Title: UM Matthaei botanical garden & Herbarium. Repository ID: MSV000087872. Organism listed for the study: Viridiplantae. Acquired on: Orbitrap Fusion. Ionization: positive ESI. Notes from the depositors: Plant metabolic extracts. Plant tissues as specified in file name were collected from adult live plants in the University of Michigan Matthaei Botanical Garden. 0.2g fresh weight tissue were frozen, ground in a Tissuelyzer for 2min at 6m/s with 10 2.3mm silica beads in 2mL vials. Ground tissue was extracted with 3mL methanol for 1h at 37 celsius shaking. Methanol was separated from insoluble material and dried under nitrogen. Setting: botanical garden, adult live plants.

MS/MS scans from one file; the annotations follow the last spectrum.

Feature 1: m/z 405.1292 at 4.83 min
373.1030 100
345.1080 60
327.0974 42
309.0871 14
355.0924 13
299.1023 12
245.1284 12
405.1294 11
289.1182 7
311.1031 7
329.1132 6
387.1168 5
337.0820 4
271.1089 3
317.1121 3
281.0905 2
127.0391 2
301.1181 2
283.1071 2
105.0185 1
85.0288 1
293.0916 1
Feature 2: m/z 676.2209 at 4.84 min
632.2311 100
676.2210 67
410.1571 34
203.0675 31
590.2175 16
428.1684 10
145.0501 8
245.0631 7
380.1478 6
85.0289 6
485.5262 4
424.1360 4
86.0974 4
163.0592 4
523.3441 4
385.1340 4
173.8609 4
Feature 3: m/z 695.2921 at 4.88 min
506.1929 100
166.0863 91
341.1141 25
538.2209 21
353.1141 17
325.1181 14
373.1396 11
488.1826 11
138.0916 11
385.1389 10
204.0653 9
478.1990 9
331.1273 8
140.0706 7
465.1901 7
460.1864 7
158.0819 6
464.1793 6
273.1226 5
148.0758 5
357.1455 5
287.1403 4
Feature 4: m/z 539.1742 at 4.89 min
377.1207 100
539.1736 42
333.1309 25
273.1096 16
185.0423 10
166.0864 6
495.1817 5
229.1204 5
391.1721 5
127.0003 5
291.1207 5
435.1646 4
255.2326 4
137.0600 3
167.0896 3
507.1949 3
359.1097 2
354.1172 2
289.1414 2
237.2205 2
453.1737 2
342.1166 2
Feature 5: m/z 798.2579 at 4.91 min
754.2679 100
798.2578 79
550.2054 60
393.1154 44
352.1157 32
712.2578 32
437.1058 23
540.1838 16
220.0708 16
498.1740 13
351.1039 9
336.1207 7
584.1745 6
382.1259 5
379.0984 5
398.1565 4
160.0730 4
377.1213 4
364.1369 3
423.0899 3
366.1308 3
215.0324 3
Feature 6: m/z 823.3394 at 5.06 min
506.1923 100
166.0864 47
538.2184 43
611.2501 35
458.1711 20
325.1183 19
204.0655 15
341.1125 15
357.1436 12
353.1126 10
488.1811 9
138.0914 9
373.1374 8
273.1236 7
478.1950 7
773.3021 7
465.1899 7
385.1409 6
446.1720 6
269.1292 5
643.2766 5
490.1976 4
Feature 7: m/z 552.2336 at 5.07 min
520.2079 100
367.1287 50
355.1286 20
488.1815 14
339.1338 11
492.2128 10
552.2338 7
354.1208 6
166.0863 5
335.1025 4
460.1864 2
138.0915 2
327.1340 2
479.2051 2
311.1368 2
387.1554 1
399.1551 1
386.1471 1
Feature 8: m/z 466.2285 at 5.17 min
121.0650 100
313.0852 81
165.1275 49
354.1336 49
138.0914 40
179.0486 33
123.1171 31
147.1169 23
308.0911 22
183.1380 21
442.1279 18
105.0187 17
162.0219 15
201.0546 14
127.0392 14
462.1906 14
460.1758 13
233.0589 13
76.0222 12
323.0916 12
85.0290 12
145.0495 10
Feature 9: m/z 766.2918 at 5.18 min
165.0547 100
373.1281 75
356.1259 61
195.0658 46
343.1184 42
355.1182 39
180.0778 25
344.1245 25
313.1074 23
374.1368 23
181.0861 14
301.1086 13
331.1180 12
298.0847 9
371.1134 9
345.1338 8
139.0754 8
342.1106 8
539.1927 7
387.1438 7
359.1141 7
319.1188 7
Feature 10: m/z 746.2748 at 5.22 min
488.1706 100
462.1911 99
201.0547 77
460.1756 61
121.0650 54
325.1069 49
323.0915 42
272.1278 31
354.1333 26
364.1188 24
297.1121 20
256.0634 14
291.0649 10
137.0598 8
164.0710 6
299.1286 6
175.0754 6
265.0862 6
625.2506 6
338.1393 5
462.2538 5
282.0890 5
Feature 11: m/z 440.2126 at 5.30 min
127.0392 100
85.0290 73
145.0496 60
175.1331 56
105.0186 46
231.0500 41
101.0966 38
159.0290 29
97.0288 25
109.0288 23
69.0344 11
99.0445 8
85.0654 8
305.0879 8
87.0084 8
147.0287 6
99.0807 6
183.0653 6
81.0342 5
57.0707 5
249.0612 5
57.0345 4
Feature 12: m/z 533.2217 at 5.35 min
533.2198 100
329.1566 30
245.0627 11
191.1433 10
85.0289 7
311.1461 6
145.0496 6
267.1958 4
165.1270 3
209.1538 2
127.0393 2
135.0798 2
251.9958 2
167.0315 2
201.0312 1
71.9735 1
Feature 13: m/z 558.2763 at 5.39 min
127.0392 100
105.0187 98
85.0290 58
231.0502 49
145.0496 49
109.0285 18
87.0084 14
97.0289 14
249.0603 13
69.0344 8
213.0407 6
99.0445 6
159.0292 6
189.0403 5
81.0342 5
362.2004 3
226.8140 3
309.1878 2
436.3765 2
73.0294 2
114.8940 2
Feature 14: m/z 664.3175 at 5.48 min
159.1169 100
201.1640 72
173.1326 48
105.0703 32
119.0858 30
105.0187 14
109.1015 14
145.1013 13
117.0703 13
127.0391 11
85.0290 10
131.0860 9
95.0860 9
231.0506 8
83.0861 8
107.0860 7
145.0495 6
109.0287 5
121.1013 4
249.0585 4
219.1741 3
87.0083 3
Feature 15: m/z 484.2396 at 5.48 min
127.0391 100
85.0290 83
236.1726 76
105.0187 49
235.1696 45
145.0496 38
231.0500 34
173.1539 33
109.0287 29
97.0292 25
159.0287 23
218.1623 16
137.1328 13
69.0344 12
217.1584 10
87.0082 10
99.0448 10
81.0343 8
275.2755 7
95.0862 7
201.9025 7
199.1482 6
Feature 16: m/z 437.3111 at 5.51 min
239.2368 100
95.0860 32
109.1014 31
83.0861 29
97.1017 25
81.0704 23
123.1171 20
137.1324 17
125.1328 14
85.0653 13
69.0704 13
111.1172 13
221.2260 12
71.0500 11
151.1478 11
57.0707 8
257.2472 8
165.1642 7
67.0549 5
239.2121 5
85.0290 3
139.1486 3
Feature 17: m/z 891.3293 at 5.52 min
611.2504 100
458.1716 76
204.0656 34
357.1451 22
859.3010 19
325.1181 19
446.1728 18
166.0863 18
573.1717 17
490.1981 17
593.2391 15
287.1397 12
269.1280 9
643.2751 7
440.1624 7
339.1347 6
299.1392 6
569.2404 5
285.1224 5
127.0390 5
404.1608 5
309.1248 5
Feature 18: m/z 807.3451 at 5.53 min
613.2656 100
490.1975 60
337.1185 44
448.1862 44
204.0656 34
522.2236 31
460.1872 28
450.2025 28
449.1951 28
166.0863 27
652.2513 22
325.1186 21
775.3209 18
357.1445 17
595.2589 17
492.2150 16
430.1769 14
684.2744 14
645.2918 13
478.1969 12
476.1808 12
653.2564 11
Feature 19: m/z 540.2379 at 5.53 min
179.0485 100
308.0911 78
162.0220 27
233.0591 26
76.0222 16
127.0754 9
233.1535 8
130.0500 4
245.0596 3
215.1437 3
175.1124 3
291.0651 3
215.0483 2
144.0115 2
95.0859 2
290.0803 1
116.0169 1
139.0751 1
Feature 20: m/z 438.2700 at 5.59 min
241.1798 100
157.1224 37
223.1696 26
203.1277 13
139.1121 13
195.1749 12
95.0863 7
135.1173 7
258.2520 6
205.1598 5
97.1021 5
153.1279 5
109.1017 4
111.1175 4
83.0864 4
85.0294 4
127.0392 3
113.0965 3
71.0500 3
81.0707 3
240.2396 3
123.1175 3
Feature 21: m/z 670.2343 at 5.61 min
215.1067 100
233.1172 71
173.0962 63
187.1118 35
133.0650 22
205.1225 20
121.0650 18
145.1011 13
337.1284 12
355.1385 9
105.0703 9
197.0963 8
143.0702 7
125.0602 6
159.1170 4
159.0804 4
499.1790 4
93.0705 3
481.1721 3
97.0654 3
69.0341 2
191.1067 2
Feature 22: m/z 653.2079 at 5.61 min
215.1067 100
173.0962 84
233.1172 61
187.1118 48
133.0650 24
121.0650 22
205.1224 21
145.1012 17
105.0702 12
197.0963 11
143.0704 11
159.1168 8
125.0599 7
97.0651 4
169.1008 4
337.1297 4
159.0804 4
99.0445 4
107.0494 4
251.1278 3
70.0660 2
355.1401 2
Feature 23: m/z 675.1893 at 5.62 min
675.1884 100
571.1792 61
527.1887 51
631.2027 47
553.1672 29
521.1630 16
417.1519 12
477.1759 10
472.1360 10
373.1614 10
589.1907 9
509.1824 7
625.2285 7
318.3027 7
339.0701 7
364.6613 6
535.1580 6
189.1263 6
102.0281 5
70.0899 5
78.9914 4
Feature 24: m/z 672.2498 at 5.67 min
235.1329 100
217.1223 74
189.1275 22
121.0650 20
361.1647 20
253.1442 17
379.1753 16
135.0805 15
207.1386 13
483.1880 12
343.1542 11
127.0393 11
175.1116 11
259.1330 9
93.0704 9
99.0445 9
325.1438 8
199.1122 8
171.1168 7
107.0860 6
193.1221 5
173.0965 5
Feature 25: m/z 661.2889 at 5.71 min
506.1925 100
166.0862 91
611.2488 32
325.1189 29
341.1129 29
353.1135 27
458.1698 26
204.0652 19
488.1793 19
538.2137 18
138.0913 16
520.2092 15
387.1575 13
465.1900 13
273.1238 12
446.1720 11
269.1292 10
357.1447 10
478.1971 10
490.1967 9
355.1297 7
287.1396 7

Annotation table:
1 (405.1292): Likely formula C19H20N2O8 ([M+H]+, ion C19H21N2O8+).
Assigned peaks: 245.1284 C14H17N2O2+ (C5H4O6 lost); 289.1182 C15H17N2O4+ (C4H4O4 lost); 299.1023 C16H15N2O4+ (C3H6O4 lost); 309.0871 C17H13N2O4+ (C2H8O4 lost); 311.1031 C17H15N2O4+ (C2H6O4 lost); 327.0974 C17H15N2O5+ (C2H6O3 lost); 329.1132 C17H17N2O5+ (C2H4O3 lost); 337.0820 C18H13N2O5+ (CH8O3 lost); 345.1080 C17H17N2O6+ (C2H4O2 lost); 355.0924 C18H15N2O6+ (CH6O2 lost); 373.1030 C18H17N2O7+ (CH4O lost); 405.1294 precursor
2 (676.2209): Likely formula C30H39NO15 ([M+Na]+, ion C30H39NNaO15+).
Assigned peaks: 85.0289 C4H5O2+; 86.0974 C5H12N+; 145.0501 C6H9O4+; 203.0675 C10H12NaO3+; 245.0631 C8H14NaO7+; 380.1478 C20H23NNaO5+; 410.1571 C21H25NNaO6+; 424.1360 C21H23NNaO7+; 428.1684 C21H27NNaO7+; 632.2311 C29H39NNaO13+ (CO2 lost); 676.2210 precursor
Possible structures for C30H39NO15 [M+Na]+ (probability): C=CC1C(OC2OC(COC(=O)CC(=O)O)C(O)C(O)C2O)OC=C(C(=O)OC)C1CC1NCCc2cc(OC)c(OC)c(O)c21 (in silico) (10%); C=CC1C(OC2OC(COC(=O)CC(=O)O)C(O)C(O)C2O)OC=C(C(=O)OC)C1CC1NCCc2c1cc(OC)c(OC)c2O (in silico) (7%); none of these (83%)
3 (695.2921): Likely formula C35H42N4O11 ([M+H]+, ion C35H43N4O11+).
Assigned peaks: 138.0916 C8H12NO+; 140.0706 C7H10NO2+; 148.0758 C9H10NO+; 158.0819 C7H12NO3+; 166.0863 C9H12NO2+; 204.0653 C11H10NO3+; 287.1403 C16H19N2O3+; 325.1181 C18H17N2O4+; 341.1141 C18H17N2O5+; 353.1141 C19H17N2O5+; 357.1455 C19H21N2O5+; 373.1396 C19H21N2O6+; 385.1389 C20H21N2O6+; 460.1864 C26H26N3O5+; 488.1826 C27H26N3O6+; 506.1929 C27H28N3O7+ (C8H15NO4 lost); 538.2209 C30H34O9+•
4 (539.1742): Likely formula C23H32O13 ([M+Na]+, ion C23H32NaO13+).
Assigned peaks: 127.0003 C3H4NaO4+; 185.0423 C6H10NaO5+; 229.1204 C13H18NaO2+; 273.1096 C14H18NaO4+; 291.1207 C14H20NaO5+; 333.1309 C16H22NaO6+; 377.1207 C17H22NaO8+ (C6H10O5 lost); 391.1721 C19H28NaO7+ (C4H4O6 lost); 435.1646 C22H27O9+ (CH5NaO4 lost); 539.1736 precursor
5 (798.2579): Likely formula C37H45NO17 ([M+Na]+, ion C37H45NNaO17+). Class: Lignan glycosides.
Assigned peaks: 220.0708 C10H13NaO4+•; 336.1207 C18H19NNaO4+; 352.1157 C18H19NNaO5+; 382.1259 C19H21NNaO6+; 437.1058 C18H22NaO11+; 498.1740 C24H29NNaO9+; 540.1838 C26H31NNaO10+; 550.2054 C28H33NNaO9+; 584.1745 C27H31NNaO12+; 712.2578 C34H43NNaO14+ (C3H2O3 lost); 754.2679 C36H45NNaO15+ (CO2 lost); 798.2578 precursor
6 (823.3394): Likely formula C41H50N4O14 ([M+H]+, ion C41H51N4O14+). Class: Tetrapyrroles and derivatives.
Assigned peaks: 138.0914 C8H12NO+; 166.0864 C9H12NO2+; 204.0655 C11H10NO3+; 269.1292 C16H17N2O2+; 273.1236 C15H17N2O3+; 325.1183 C18H17N2O4+; 385.1409 C20H21N2O6+; 446.1720 C25H24N3O5+; 458.1711 C26H24N3O5+; 488.1811 C27H26N3O6+; 490.1976 C27H28N3O6+; 506.1923 C27H28N3O7+; 538.2184 C28H32N3O8+; 643.2766 C35H39N4O8+ (C6H12O6 lost); 773.3021 C40H45N4O12+ (CH6O2 lost)
7 (552.2336): Likely formula C29H33N3O8 ([M+H]+, ion C29H34N3O8+). Class: Tetrapyrroles and derivatives.
Assigned peaks: 166.0863 C9H12NO2+; 335.1025 C19H15N2O4+; 339.1338 C19H19N2O4+; 355.1286 C19H19N2O5+ (C10H15NO3 lost); 367.1287 C20H19N2O5+ (C9H15NO3 lost); 488.1815 C27H26N3O6+ (C2H8O2 lost); 492.2128 C27H30N3O6+ (C2H4O2 lost); 520.2079 C28H30N3O7+ (CH4O lost); 552.2338 precursor
8 (466.2285): The ion is C20H36NO11+.
Assigned peaks: 85.0290 C4H5O2+; 105.0187 C3H5O4+; 121.0650 C8H9O+; 123.1171 C9H15+; 127.0392 C6H7O3+; 145.0495 C6H9O4+; 147.1169 C11H15+; 165.1275 C11H17O+; 179.0486 C13H7O+; 183.1380 C11H19O2+; 201.0546 C12H9O3+
9 (766.2918): Likely formula C36H44O17 ([M+NH4]+, ion C36H48NO17+).
Assigned peaks: 139.0754 C8H11O2+; 165.0547 C9H9O3+; 180.0778 C10H12O3+•; 181.0861 C10H13O3+; 195.0658 C10H11O4+; 313.1074 C18H17O5+; 319.1188 C17H19O6+; 331.1180 C18H19O6+; 343.1184 C19H19O6+; 345.1338 C19H21O6+; 355.1182 C20H19O6+; 356.1259 C20H20O6+•; 359.1141 C19H19O7+; 371.1134 C20H19O7+; 373.1281 C20H21O7+; 374.1368 C20H22O7+•; 387.1438 C21H23O7+; 539.1927 C29H31O10+
10 (746.2748): Likely formula C39H43N3O10S ([M+H]+, ion C39H44N3O10S+).
Assigned peaks: 121.0650 C8H9O+; 137.0598 C8H9O2+; 164.0710 C9H10NO2+; 175.0754 C11H11O2+; 299.1286 C18H19O4+
Possible structures for C39H43N3O10S [M+H]+ (probability): COc1cc(C(SCC(N)C(=O)O)C2C(=O)N(CCc3ccc(O)cc3)C(c3ccc(O)c(OC)c3)C2C(=O)NCCc2ccc(O)cc2)ccc1O (in silico) (7%); COc1cc(C=C(C(=O)NCCc2ccc(O)cc2)C(C(=O)NCCc2ccc(O)cc2)C(SCC(N)C(=O)O)c2ccc(O)c(OC)c2)ccc1O (in silico) (5%); none of these (88%)
11 (440.2126): Likely formula C18H30O11 ([M+NH4]+, ion C18H34NO11+).
Assigned peaks: 57.0345 C3H5O+; 57.0707 C4H9+; 69.0344 C4H5O+; 81.0342 C5H5O+; 85.0290 C4H5O2+; 85.0654 C5H9O+; 87.0084 C3H3O3+; 97.0288 C5H5O2+; 99.0445 C5H7O2+; 99.0807 C6H11O+; 101.0966 C6H13O+; 105.0186 C3H5O4+; 109.0288 C6H5O2+; 127.0392 C6H7O3+; 145.0496 C6H9O4+; 147.0287 C5H7O5+; 159.0290 C6H7O5+; 175.1331 C9H19O3+; 183.0653 C9H11O4+; 231.0500 C9H11O7+; 249.0612 C9H13O8+ (C9H21NO3 lost)
12 (533.2217): Likely formula C22H38O13 ([M+Na]+, ion C22H38NaO13+).
Assigned peaks: 85.0289 C4H5O2+; 127.0393 C6H7O3+; 135.0798 C9H11O+; 145.0496 C6H9O4+; 165.1270 C11H17O+; 167.0315 C6H8NaO4+; 191.1433 C13H19O+; 209.1538 C13H21O2+; 245.0627 C8H14NaO7+; 267.1958 C16H27O3+; 311.1461 C14H24NaO6+; 329.1566 C14H26NaO7+; 533.2198 precursor
13 (558.2763): Likely formula C23H40O14 ([M+NH4]+, ion C23H44NO14+).
Assigned peaks: 69.0344 C4H5O+; 81.0342 C5H5O+; 85.0290 C4H5O2+; 87.0084 C3H3O3+; 97.0289 C5H5O2+; 99.0445 C5H7O2+; 105.0187 C3H5O4+; 109.0285 C6H5O2+; 127.0392 C6H7O3+; 145.0496 C6H9O4+; 159.0292 C6H7O5+; 189.0403 C7H9O6+; 213.0407 C9H9O6+; 231.0502 C9H11O7+; 249.0603 C9H13O8+
14 (664.3175): Likely formula C30H46O15 ([M+NH4]+, ion C30H50NO15+).
Assigned peaks: 83.0861 C6H11+; 85.0290 C4H5O2+; 95.0860 C7H11+; 105.0187 C3H5O4+; 105.0703 C8H9+; 107.0860 C8H11+; 109.0287 C6H5O2+; 109.1015 C8H13+; 117.0703 C9H9+; 119.0858 C9H11+; 121.1013 C9H13+; 127.0391 C6H7O3+; 131.0860 C10H11+; 145.0495 C6H9O4+; 145.1013 C11H13+; 159.1169 C12H15+; 173.1326 C13H17+; 201.1640 C15H21+; 231.0506 C9H11O7+
15 (484.2396): Likely formula C20H34O12 ([M+NH4]+, ion C20H38NO12+).
Assigned peaks: 69.0344 C4H5O+; 81.0343 C5H5O+; 85.0290 C4H5O2+; 87.0082 C3H3O3+; 95.0862 C7H11+; 97.0292 C5H5O2+; 99.0448 C5H7O2+; 105.0187 C3H5O4+; 109.0287 C6H5O2+; 127.0391 C6H7O3+; 137.1328 C10H17+; 145.0496 C6H9O4+; 159.0287 C6H7O5+; 173.1539 C10H21O2+; 199.1482 C15H19+; 217.1584 C15H21O+; 231.0500 C9H11O7+; 235.1696 C15H23O2+
16 (437.3111): Likely formula C22H44O8 ([M+H]+, ion C22H45O8+). Class: Fatty Acyls.
Assigned peaks: 57.0707 C4H9+; 67.0549 C5H7+; 69.0704 C5H9+; 71.0500 C4H7O+; 81.0704 C6H9+; 83.0861 C6H11+; 85.0653 C5H9O+; 95.0860 C7H11+; 97.1017 C7H13+; 109.1014 C8H13+; 111.1172 C8H15+; 123.1171 C9H15+; 125.1328 C9H17+; 137.1324 C10H17+; 151.1478 C11H19+; 165.1642 C12H21+; 221.2260 C16H29+; 239.2368 C16H31O+ (C6H14O7 lost); 257.2472 C16H33O2+ (C6H12O6 lost)
17 (891.3293): [M+H]+ of C44H50N4O16. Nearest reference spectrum Ep-PxB-4, C=CC1=C(C)C(=Cc2[nH]c(C3c4[nH]c(Cc5[nH]c(C=O)c(C)c5CCOC5OC(COC(=O)CC(=O)O)C(O)C(O)C5O)c(C)c4C(=O)C3C(=O)OC)c(CCC(=O)O)c2C)NC1=O; the fit is partial, so an isomer is as likely.
Assigned peaks: 127.0390 C6H7O3+; 166.0863 C9H12NO2+; 204.0656 C11H10NO3+; 269.1280 C16H17N2O2+; 287.1397 C16H19N2O3+; 325.1181 C18H17N2O4+; 357.1451 C19H21N2O5+; 404.1608 C23H22N3O4+; 458.1716 C26H24N3O5+; 490.1981 C27H28N3O6+; 573.1717 C27H29N2O12+; 643.2751 C34H43O12+
18 (807.3451): Likely formula C41H50N4O13 ([M+H]+, ion C41H51N4O13+).
Assigned peaks: 166.0863 C9H12NO2+; 204.0656 C11H10NO3+; 325.1186 C18H17N2O4+; 337.1185 C19H17N2O4+; 357.1445 C19H21N2O5+; 430.1769 C25H24N3O4+; 448.1862 C25H26N3O5+; 449.1951 C25H27N3O5+•; 450.2025 C25H28N3O5+; 460.1872 C26H26N3O5+; 476.1808 C26H26N3O6+; 478.1969 C26H28N3O6+; 490.1975 C27H28N3O6+; 522.2236 C28H32N3O7+; 595.2589 C39H35N2O4+; 652.2513 C33H38N3O11+ (C8H13NO2 lost); 775.3209 C40H47N4O12+ (CH4O lost)
Possible structures for C41H50N4O13 [M+H]+ (probability): C=CC1=C(C)C(Cc2[nH]c(C3c4[nH]c(Cc5[nH]c(C=O)c(C)c5CCOC5OC(CO)C(O)C(O)C5O)c(C)c4C(=O)C3C(=O)OC)c(CCC(=O)O)c2C)NC1=O (48%); none of these (52%)
19 (540.2379): Likely formula C25H37N3O8S ([M+H]+, ion C25H38N3O8S+). Class: Carboxylic acids and derivatives.
Assigned peaks: 76.0222 C2H6NS+; 127.0754 C7H11O2+; 130.0500 C5H8NO3+; 162.0220 C5H8NO3S+; 233.1535 C15H21O2+; 308.0911 C10H18N3O6S+
20 (438.2700): Likely formula C20H36O9 ([M+NH4]+, ion C20H40NO9+).
Assigned peaks: 83.0864 C6H11+; 95.0863 C7H11+; 97.1021 C7H13+; 109.1017 C8H13+; 111.1175 C8H15+; 135.1173 C10H15+; 139.1121 C9H15O+; 153.1279 C10H17O+; 157.1224 C9H17O2+; 195.1749 C13H23O+; 203.1277 C10H19O4+; 205.1598 C14H21O+; 223.1696 C14H23O2+; 241.1798 C14H25O3+ (C6H15NO6 lost)
21 (670.2343): Tentative composition C30H40NO16+.
Assigned peaks: 105.0703 C8H9+; 121.0650 C8H9O+; 125.0602 C7H9O2+; 133.0650 C9H9O+; 143.0702 C7H11O3+; 145.1011 C11H13+; 159.1170 C12H15+; 173.0962 C12H13O+; 187.1118 C13H15O+; 197.0963 C14H13O+; 205.1225 C13H17O2+; 215.1067 C14H15O2+; 233.1172 C14H17O3+; 337.1284 C17H21O7+; 355.1385 C17H23O8+
22 (653.2079): The ion is C30H37O16+. This ion alone may not settle the call.
Assigned peaks: 97.0651 C6H9O+; 105.0702 C8H9+; 121.0650 C8H9O+; 125.0599 C7H9O2+; 133.0650 C9H9O+; 143.0704 C7H11O3+; 145.1012 C11H13+; 159.1168 C12H15+; 169.1008 C13H13+; 173.0962 C12H13O+; 187.1118 C13H15O+; 197.0963 C14H13O+; 205.1224 C13H17O2+; 215.1067 C14H15O2+; 233.1172 C14H17O3+; 337.1297 C17H21O7+
23 (675.1893): Likely formula C30H36O16 ([M+Na]+, ion C30H36NaO16+).
Assigned peaks: 339.0701 C13H16NaO9+; 417.1519 C20H26NaO8+; 477.1759 C24H29O10+ (C6H7NaO6 lost); 509.1824 C28H29O9+ (C2H7NaO7 lost); 521.1630 C23H30NaO12+ (C7H6O4 lost); 527.1887 C26H32NaO10+ (C4H4O6 lost); 535.1580 C27H28NaO10+ (C3H8O6 lost); 553.1672 C27H30NaO11+ (C3H6O5 lost); 571.1792 C27H32NaO12+ (C3H4O4 lost); 589.1907 C27H34NaO13+ (C3H2O3 lost); 675.1884 precursor
24 (672.2498): Likely formula C30H38O16 ([M+NH4]+, ion C30H42NO16+).
Assigned peaks: 93.0704 C7H9+; 99.0445 C5H7O2+; 107.0860 C8H11+; 121.0650 C8H9O+; 127.0393 C6H7O3+; 135.0805 C9H11O+; 171.1168 C13H15+; 173.0965 C12H13O+; 175.1116 C12H15O+; 189.1275 C13H17O+; 193.1221 C12H17O2+; 199.1122 C14H15O+; 207.1386 C13H19O2+; 217.1223 C14H17O2+; 235.1329 C14H19O3+; 253.1442 C14H21O4+; 259.1330 C16H19O3+; 325.1438 C20H21O4+; 343.1542 C20H23O5+; 361.1647 C20H25O6+; 379.1753 C20H27O7+; 483.1880 C23H31O11+ (C7H11NO5 lost)
25 (661.2889): Likely formula C35H40N4O9 ([M+H]+, ion C35H41N4O9+). Class: Tetrapyrroles and derivatives.
Assigned peaks: 138.0913 C8H12NO+; 166.0862 C9H12NO2+; 204.0652 C11H10NO3+; 269.1292 C16H17N2O2+; 273.1238 C15H17N2O3+; 287.1396 C16H19N2O3+; 325.1189 C18H17N2O4+; 341.1129 C18H17N2O5+; 353.1135 C19H17N2O5+; 355.1297 C19H19N2O5+; 357.1447 C19H21N2O5+; 387.1575 C23H21N3O3+•; 446.1720 C25H24N3O5+; 458.1698 C23H26N2O8+•; 465.1900 C25H27N3O6+•; 478.1971 C26H28N3O6+ (C9H13NO3 lost); 488.1793 C24H28N2O9+•; 490.1967 C27H28N3O6+ (C8H13NO3 lost); 506.1925 C27H28N3O7+ (C8H13NO2 lost); 520.2092 C28H30N3O7+ (C7H11NO2 lost)
